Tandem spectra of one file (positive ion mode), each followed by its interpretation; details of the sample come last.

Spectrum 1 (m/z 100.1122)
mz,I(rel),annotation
53.040,4,
55.055,100,
55.084,3,
58.069,2,
83.085,70,C6H11+ (loss of NH3)
100.110,50,
Result: Cyclohexylamine, C6H13N, [M+H]+, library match (level 2). SMILES NC1CCCCC1. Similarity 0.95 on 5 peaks. Observed at 0.1 min.

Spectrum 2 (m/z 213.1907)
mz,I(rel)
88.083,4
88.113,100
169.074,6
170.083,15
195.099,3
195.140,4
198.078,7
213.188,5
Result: No annotation. Observed at 0.3 min.

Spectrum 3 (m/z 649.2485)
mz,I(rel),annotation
231.112,9,C13H15N2O2+
255.112,10,C15H15N2O2+
283.108,6,C16H15N2O3+
299.139,34,C17H19N2O3+
301.118,36,C16H17N2O4+
319.128,6,C16H19N2O5+
325.118,3,C18H17N2O4+
331.127,12,C17H19N2O5+
349.139,8,C17H21N2O6+
427.149,11,
429.164,4,
445.159,9,
513.213,11,
531.222,13,
571.217,5,C31H31N4O7+ (loss of C2H6O3)
589.228,6,C31H33N4O8+ (loss of C2H4O2)
631.237,12,C33H35N4O9+ (loss of H2O)
649.249,100,C33H37N4O10+ (precursor)
Result: C33H37N4O10+; most likely C33H36N4O10 as [M+H]+. No structure assigned. Class: Tetrapyrroles and derivatives. Observed at 0.4 min.

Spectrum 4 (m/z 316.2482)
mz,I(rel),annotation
60.083,1,
85.029,22,C4H5O2+
136.940,1,
144.099,1,
155.143,2,C10H19O+
212.099,1,
249.144,1,
256.159,2,
256.965,2,
257.174,10,C14H25O4+ (loss of C3H9N)
257.245,2,
263.202,1,C17H27O2+ (loss of 2 H2O + NH3)
267.158,1,
281.175,2,
281.211,3,C17H29O3+ (loss of H2O + NH3)
299.184,3,
299.223,2,C17H31O4+ (loss of NH3)
316.249,100,C17H34NO4+ (precursor)
Result: Ion formula C17H34NO4+; adduct and structure open. Class: Fatty Acyls. Observed at 0.5 min.

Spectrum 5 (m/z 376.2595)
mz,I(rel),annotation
57.073,4,
125.071,1,C6H9N2O+
126.055,2,C6H8NO2+
191.118,1,C11H15N2O+
208.144,2,C11H18N3O+
209.128,9,C11H17N2O2+
210.113,1,C11H16NO3+
218.129,4,C12H16N3O+
219.113,2,C12H15N2O2+
260.152,1,
274.191,1,
275.176,8,C16H23N2O2+
292.202,12,C16H26N3O2+ (loss of C5H8O)
293.187,12,C16H25N2O3+ (loss of C5H9N)
302.187,22,C17H24N3O2+ (loss of C4H10O)
343.225,1,
358.249,3,C21H32N3O2+ (loss of H2O)
376.259,100,C21H34N3O3+ (precursor)
Result: Ion formula C21H34N3O3+; adduct and structure open. Class: Benzene and substituted derivatives. Observed at 0.5 min.

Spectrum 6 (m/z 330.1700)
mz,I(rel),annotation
91.055,80,C7H7+
149.023,100,C8H5O3+
205.085,50,C12H13O3+
239.069,9,
263.205,3,
281.209,3,
295.263,3,
313.142,75,C19H21O4+ (loss of NH3)
313.239,2,
Result: [M+NH4]+ of C19H20O4: Benzyl butyl phthalate, CCCCOC(=O)c1ccccc1C(=O)OCc1ccccc1, or an isomer much like it. Class: Benzene and substituted derivatives. Observed at 1.0 min.
Ranked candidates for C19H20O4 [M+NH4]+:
Benzyl butyl phthalate, CCCCOC(=O)c1ccccc1C(=O)OCc1ccccc1: 0.99
none of these: 0.01

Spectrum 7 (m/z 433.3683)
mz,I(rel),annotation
119.086,2,
133.101,2,
135.080,1,
145.101,1,
261.219,1,
271.198,1,
373.230,1,
379.337,2,
387.362,3,C27H47O+ (loss of CH2O2)
388.198,1,
397.345,7,C28H45O+ (loss of 2 H2O)
415.318,3,
415.357,59,C28H47O2+ (loss of H2O)
416.215,1,
416.256,1,
416.314,4,
433.367,100,C28H49O3+ (precursor)
Result: Ion formula C28H49O3+; adduct and structure open. Observed at 1.5 min.

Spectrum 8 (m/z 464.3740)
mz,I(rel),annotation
93.071,5,
149.094,9,
153.090,6,C9H13O2+
161.132,6,C12H17+
163.147,14,C12H19+
167.106,4,C10H15O2+
187.147,7,C14H19+
205.158,24,C14H21O+
223.168,100,C14H23O2+
291.235,11,
335.222,6,C20H31O4+
387.328,6,C26H43O2+ (loss of C2H7NO2)
393.313,6,C28H41O+ (loss of H9NO3)
411.326,22,C28H43O2+ (loss of 2 H2O + NH3)
411.358,5,
429.338,25,C28H45O3+ (loss of H2O + NH3)
447.347,90,C28H47O4+ (loss of NH3)
464.372,52,C28H50NO4+ (precursor)
Result: Best ion formula, uncertain: C28H50NO4+. Observed at 1.6 min.

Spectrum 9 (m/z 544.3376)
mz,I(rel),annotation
104.107,11,C5H14NO+
146.982,5,C2H5NaO4P+
339.290,6,C21H39O3+
441.237,2,
485.264,84,C23H43NaO7P+ (loss of C3H9N)
544.336,100,C26H52NNaO7P+ (precursor)
Result: Ion formula C26H52NNaO7P+; adduct and structure open. Class: Glycerophospholipids. This ion alone may not settle the call. Observed at 1.9 min.

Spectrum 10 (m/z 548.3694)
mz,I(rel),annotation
86.096,3,C5H12N+
104.106,17,C5H14NO+
119.085,8,C9H11+
124.999,1,
133.064,2,C9H9O+
184.072,23,C5H15NO4P+
258.110,1,
263.126,2,C15H19O4+
397.200,2,
407.315,2,C25H43O4+
411.176,1,
489.238,40,
492.278,2,
505.293,2,
530.361,9,C28H53NO6P+ (loss of H2O)
530.428,2,
531.274,18,
548.370,100,C28H55NO7P+ (precursor)
Result: Lipid: LPC 20:2 (C28H54NO7P, [M+H]+). Observed at 2.1 min.

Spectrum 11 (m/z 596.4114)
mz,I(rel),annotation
100.113,2,
137.059,21,C8H9O2+
149.024,2,
161.059,2,
194.065,3,
318.220,2,
403.357,67,C27H47O2+
427.360,5,
468.361,4,
525.465,3,
543.369,16,C33H51O6+ (loss of 2 H2O + NH3)
543.480,6,
560.485,2,
561.486,17,
578.485,8,
579.370,2,
579.501,6,
596.419,100,C33H58NO8+ (precursor)
Result: C33H58NO8+; most likely C33H54O8 as [M+NH4]+. No structure assigned. Observed at 2.8 min.

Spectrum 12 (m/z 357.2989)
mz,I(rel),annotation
67.056,5,
69.072,7,
79.056,8,
81.070,9,C6H9+
83.086,7,C6H11+
95.085,7,C7H11+
97.103,6,
107.087,7,
121.102,11,C9H13+
123.119,6,
135.115,11,
247.242,32,C18H31+
256.965,6,
265.253,67,C18H33O+ (loss of C3H8O3)
283.264,14,C18H35O2+ (loss of C3H6O2)
339.289,46,C21H39O3+ (loss of H2O)
341.092,18,
357.300,100,C21H41O4+ (precursor)
Result: Lipid MG 18:1 (C21H40O4, [M+H]+); chains and positions are not fixed. Observed at 2.9 min.

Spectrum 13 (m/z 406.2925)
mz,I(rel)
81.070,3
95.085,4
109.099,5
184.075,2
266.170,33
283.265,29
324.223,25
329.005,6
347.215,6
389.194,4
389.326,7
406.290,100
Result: Not annotated. Observed at 3.1 min.

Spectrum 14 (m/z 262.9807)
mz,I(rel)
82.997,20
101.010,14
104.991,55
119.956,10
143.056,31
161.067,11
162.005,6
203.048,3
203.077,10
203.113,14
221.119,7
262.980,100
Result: No annotation. Observed at 3.5 min.

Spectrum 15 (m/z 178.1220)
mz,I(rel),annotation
58.068,5,
91.055,31,C7H7+ (loss of C4H9NO)
119.049,31,C8H7O+ (loss of C3H9N)
135.104,3,C9H13N+•
161.095,3,C11H13O+ (loss of NH3)
178.122,100,C11H16NO+ (precursor)
Result: C11H16NO+; most likely C11H15NO as [M+H]+. No structure assigned. Observed at 3.8 min.

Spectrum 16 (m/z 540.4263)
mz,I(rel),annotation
88.110,3,
133.088,2,
163.147,1,
165.089,1,
191.104,4,
210.147,3,
211.094,2,
217.085,2,C13H13O3+
235.096,4,C13H15O4+
253.106,20,C13H17O5+
327.203,13,C17H29NO5+•
340.321,3,C21H42NO2+
505.392,6,C31H53O5+ (loss of H2O + NH3)
522.417,14,C31H56NO5+ (loss of H2O)
523.390,8,
523.406,3,
540.425,100,C31H58NO6+ (precursor)
Result: Best ion formula, uncertain: C31H58NO6+. Observed at 3.9 min.

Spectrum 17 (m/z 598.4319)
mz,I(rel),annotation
405.371,100,C27H49O2+
429.368,5,
447.378,3,
470.378,4,
471.382,4,
481.353,3,
501.395,2,
527.372,3,
545.383,16,C33H53O6+ (loss of 2 H2O + NH3)
581.407,8,C33H57O8+ (loss of NH3)
581.517,3,
598.434,45,C33H60NO8+ (precursor)
Result: C33H60NO8+; most likely C33H56O8 as [M+NH4]+. No structure assigned. Observed at 3.9 min.
Ranked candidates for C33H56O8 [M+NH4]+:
CCCCCCCCCCCCCCCCCCCCCc1cc(O)cc(OC2OC(C(=O)O)C(O)C(O)C2O)c1 (in silico): 0.21
none of these: 0.79

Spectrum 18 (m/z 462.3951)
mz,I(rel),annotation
135.080,2,
151.076,9,C9H11O2+
165.090,8,C10H13O2+
166.085,12,C9H12NO2+
175.074,3,
177.090,4,
178.085,3,
189.091,4,
203.105,10,C13H15O2+
341.018,5,
417.369,2,
420.356,5,
427.355,14,C29H47O2+ (loss of H2O + NH3)
429.082,3,
444.382,100,C29H50NO2+ (loss of H2O)
445.119,5,
445.364,4,
462.393,81,C29H52NO3+ (precursor)
Result: Best ion formula, uncertain: C29H52NO3+. Observed at 4.4 min.

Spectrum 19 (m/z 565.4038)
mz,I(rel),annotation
133.101,4,C10H13+
137.096,2,C9H13O+
145.101,2,C11H13+
157.099,2,
169.100,2,
197.131,2,C15H17+
199.149,2,C15H19+
209.130,2,
211.146,2,C16H19+
237.164,2,C18H21+
283.204,5,C20H27O+
343.252,2,
361.252,5,C26H33O+
419.293,2,C29H39O2+
427.300,7,C31H39O+
485.341,3,C34H45O2+ (loss of C6H8)
529.468,2,
565.402,100,C40H53O2+ (precursor)
Result: Ion formula C40H53O2+; adduct and structure open. Class: Prenol lipids. Observed at 4.4 min.

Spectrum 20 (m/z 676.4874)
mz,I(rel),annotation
184.072,51,C5H15NO4P+
616.178,11,
659.323,3,
674.303,1,
676.489,100,C36H71NO8P+ (precursor)
Result: PC 28:1, C36H70NO8P, [M+H]+; phosphatidylcholine by its class-specific fragments. Observed at 4.7 min.

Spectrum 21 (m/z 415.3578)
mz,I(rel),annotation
89.113,3,
119.085,11,C9H11+
149.099,4,
151.075,72,C9H11O2+
163.076,7,C10H11O2+
173.094,5,
177.090,27,C11H13O2+
189.126,3,
191.107,21,C12H15O2+
205.121,13,C13H17O2+
295.197,5,
302.144,9,
302.167,2,
355.115,5,
355.143,3,
398.373,11,
415.357,100,C28H47O2+ (precursor)
Result: Ion formula C28H47O2+; adduct and structure open. Observed at 5.1 min.
Ranked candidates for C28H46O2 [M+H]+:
CC(C)=CCCC(C)CCCC(C)CCCC1(C)CCc2cc(O)c(C)c(C)c2O1: 0.12
CC(C)=CCCC(C)CCCC(C)CCCC1(C)CCc2c(C)c(O)cc(C)c2O1: 0.07
none of these: 0.81

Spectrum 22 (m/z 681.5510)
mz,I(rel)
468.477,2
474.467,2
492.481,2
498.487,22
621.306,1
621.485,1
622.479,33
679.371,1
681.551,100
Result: Not annotated. Observed at 5.2 min.

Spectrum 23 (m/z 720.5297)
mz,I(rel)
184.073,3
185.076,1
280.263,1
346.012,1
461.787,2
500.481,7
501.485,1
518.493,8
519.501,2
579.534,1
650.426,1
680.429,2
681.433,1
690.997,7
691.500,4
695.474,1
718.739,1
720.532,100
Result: Unknown. Observed at 5.4 min.

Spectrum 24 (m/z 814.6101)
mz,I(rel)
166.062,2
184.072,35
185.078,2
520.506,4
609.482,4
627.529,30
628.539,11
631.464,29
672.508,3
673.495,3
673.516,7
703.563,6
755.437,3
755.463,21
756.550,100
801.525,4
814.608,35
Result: No annotation. Observed at 5.9 min.

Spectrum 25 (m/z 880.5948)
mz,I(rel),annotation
603.534,100,C39H71O4+
863.562,13,C45H84O13P+ (loss of NH3)
880.586,15,C45H87NO13P+ (precursor)
Result: C45H87NO13P+; most likely C45H83O13P as [M+NH4]+. No structure assigned. Class: Glycerophospholipids. Observed at 5.9 min.

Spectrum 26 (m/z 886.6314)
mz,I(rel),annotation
184.073,14,C5H15NO4P+
367.138,1,
621.484,1,
703.574,18,
745.475,1,C43H70O8P+
804.547,6,C50H77O6P+•
826.527,1,
828.552,1,C48H79NO8P+ (loss of C4H10)
886.641,100,C52H89NO8P+ (precursor)
Result: [M+H]+ of PC 44:8, C52H88NO8P (rule-based lipid annotation). Observed at 5.9 min.

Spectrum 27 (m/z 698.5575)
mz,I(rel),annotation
252.268,3,C17H34N+
264.268,21,C18H34N+
272.258,1,C16H34NO2+
282.279,1,C18H36NO+
506.493,3,C33H64NO2+
515.460,1,
518.492,23,C34H64NO2+
520.509,5,C34H66NO2+
536.502,7,C34H66NO3+
639.453,2,
698.555,100,C40H76NO8+ (precursor)
Result: Head-group and chain ions give hexosylceramide: HexCer 18:1;O2/16:1, C40H75NO8, [M+H]+. Observed at 6.0 min.

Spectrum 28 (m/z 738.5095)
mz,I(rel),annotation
184.073,11,C5H15NO4P+
186.079,2,
311.261,3,
313.274,10,C19H37O3+
542.486,3,
555.497,3,
568.505,4,
569.503,3,
597.488,100,C39H65O4+
666.481,10,C38H69NO6P+ (loss of C3H4O2)
667.488,3,
679.465,4,C39H68O7P+ (loss of C2H5NO)
679.532,3,
692.501,5,C40H71NO6P+ (loss of CH2O2)
693.500,6,
725.554,25,
726.562,5,
Result: Ion formula C41H73NO8P+; adduct and structure open. Class: Glycerophospholipids. Observed at 6.1 min.

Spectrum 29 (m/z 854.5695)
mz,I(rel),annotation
146.981,1,
184.073,2,
649.519,1,
671.500,14,
795.491,12,C45H73NaO8P+ (loss of C3H9N)
804.553,1,
828.552,1,
829.559,1,
854.566,100,C48H82NNaO8P+ (precursor)
Result: C48H82NNaO8P+; most likely C48H82NO8P as [M+Na]+. No structure assigned. Observed at 6.1 min.

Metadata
Sample origin: Homo sapiens
Preparation in this study: Serum lipid extraction.
Method: LC-QTOF positive mode
Material: serum
Clinical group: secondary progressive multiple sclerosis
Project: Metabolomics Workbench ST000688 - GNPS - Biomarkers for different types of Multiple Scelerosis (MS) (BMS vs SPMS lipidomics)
